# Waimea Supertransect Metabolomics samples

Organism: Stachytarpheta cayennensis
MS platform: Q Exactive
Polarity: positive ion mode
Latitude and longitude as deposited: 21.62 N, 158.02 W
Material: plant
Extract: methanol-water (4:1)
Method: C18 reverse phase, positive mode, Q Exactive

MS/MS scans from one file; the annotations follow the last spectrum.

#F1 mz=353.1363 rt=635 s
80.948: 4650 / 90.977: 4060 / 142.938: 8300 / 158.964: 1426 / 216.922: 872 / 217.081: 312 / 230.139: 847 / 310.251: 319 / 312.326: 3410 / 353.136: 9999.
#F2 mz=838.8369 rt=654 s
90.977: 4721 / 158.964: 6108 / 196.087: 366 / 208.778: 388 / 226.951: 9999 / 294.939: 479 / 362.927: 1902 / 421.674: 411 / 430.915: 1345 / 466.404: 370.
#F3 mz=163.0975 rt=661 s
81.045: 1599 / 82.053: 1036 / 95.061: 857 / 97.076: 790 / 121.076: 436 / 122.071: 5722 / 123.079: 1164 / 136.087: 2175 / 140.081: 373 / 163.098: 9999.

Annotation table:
F1 (353.1363): Not annotated.
F2 (838.8369): No confident match or formula.
F3 (163.0975): Ion formula C8H11N4+; adduct and structure open. Confidence 1.00.
Annotated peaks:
  81.045 C4H5N2+ (C4H6N2 lost)
  95.061 C5H7N2+ (C3H4N2 lost)
  97.076 C5H9N2+ (C3H2N2 lost)
  121.076 C7H9N2+ (CH2N2 lost)
  122.071 C6H8N3+ (C2H3N lost)
  123.079 C6H9N3+•
  136.087 C7H10N3+ (HCN lost)
  163.098 C8H11N4+ precursor
